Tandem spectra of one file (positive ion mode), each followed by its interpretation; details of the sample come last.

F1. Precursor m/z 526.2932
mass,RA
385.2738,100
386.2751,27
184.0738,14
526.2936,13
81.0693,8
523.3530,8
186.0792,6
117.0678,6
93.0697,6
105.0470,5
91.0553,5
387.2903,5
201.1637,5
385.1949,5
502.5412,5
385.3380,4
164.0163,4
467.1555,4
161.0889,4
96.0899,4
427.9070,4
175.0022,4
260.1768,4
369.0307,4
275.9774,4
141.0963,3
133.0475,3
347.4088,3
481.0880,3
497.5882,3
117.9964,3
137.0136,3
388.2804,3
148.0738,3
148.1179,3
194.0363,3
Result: The ion is C27H45NO7P+. Likely class: Glycerophospholipids. Retention time: 3.7 min.

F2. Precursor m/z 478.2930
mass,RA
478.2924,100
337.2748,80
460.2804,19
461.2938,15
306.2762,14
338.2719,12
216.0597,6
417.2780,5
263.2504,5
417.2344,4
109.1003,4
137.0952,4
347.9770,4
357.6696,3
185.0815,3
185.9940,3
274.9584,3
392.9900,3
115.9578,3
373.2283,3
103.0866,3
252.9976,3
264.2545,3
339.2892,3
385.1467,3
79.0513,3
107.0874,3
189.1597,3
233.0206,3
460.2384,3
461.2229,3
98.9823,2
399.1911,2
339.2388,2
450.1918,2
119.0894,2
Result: Level 3: LPE 18:2 | C23H44NO7P | [M+H]+. Retention time: 3.8 min.

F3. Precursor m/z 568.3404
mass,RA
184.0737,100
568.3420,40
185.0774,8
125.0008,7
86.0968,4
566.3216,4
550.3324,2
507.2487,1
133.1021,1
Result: The ion is C30H51NO7P+. Likely class: Glycerophospholipids. Retention time: 3.7 min.

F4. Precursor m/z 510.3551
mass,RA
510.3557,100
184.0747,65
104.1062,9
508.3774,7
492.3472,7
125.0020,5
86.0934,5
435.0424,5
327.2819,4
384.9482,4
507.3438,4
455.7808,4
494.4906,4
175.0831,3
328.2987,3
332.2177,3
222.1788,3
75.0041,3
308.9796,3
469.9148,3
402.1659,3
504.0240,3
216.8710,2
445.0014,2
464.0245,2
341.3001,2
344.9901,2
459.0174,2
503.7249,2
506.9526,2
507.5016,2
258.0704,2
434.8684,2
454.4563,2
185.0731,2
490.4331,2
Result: Fragments are those of a lysophosphatidylcholine. Mass fits LPC 17:0, C25H52NO7P, as [M+H]+. The spectrum gives chain length, not branching or attachment site. Retention time: 4.6 min.

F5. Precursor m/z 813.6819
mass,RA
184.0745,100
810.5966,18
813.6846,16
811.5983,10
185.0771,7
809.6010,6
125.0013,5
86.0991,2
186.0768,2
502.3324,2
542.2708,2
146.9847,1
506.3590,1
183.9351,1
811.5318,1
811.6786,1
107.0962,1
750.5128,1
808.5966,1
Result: Level 3: SM 42:2;O2 | C47H93N2O6P | [M+H]+. Only the total of carbons and double bonds is known. Retention time: 9.6 min.

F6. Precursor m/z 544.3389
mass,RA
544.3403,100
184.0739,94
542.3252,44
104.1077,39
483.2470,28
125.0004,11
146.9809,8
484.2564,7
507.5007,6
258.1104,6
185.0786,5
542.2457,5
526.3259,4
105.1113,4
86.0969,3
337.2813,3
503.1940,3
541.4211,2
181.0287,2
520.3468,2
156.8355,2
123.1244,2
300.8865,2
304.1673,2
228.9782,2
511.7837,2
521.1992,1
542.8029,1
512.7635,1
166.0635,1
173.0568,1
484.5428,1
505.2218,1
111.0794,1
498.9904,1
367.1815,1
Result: Lipid LPC 20:4 (C28H50NO7P, [M+H]+); chains and positions are not fixed. Retention time: 3.8 min.

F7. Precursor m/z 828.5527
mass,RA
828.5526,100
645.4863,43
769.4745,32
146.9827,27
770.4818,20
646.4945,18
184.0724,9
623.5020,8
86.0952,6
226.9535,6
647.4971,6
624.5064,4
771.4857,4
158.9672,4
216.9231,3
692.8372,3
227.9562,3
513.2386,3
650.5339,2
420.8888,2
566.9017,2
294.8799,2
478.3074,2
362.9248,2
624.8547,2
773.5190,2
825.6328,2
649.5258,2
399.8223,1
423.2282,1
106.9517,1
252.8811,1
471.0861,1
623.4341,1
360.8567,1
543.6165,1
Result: The ion is C46H80NNaO8P+. Retention time: 14.6 min.

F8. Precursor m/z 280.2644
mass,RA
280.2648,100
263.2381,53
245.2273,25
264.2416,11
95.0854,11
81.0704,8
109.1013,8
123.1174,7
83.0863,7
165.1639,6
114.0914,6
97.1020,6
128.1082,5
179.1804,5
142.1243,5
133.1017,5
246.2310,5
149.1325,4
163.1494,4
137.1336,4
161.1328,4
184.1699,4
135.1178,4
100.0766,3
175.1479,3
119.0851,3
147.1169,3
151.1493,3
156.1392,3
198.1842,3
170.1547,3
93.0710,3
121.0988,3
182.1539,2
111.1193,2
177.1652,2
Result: The ion is C18H34NO+. Retention time: 5.6 min.

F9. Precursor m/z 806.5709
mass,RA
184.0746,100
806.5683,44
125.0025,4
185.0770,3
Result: Ion C46H81NO8P+, likely [M+H]+ of C46H80NO8P; structure open. Likely class: Glycerophospholipids. Retention time: 6.4 min.

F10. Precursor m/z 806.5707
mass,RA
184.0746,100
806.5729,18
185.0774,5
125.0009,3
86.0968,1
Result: Lipid PC 38:6 (C46H80NO8P, [M+H]+); chains and positions are not fixed. Retention time: 7.5 min.

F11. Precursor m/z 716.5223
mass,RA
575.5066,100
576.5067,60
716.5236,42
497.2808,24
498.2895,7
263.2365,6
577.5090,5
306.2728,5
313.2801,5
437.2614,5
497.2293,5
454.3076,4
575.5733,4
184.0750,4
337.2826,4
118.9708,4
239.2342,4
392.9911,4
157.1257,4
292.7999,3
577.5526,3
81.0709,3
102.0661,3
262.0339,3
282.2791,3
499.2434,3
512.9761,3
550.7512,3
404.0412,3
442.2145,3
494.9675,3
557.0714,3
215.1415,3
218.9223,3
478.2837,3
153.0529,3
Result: Level 3: PE 34:2 | C39H74NO8P | [M+H]+. Retention time: 11.6 min.

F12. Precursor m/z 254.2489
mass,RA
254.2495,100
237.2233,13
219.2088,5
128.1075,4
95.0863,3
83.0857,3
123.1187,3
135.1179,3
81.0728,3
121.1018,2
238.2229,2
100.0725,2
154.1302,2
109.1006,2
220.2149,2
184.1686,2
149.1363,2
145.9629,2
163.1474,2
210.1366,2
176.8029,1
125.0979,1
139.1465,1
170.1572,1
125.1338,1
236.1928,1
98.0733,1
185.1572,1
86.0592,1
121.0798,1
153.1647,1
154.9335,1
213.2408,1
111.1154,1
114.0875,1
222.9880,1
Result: The ion is C16H32NO+. Retention time: 5.1 min.

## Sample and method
Sample origin: Mus musculus
Mass spectrometer: maXis
Preparation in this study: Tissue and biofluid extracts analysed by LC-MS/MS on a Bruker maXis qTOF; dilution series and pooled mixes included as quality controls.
Treatment: saline, Streptococcus
Material: serum
Project: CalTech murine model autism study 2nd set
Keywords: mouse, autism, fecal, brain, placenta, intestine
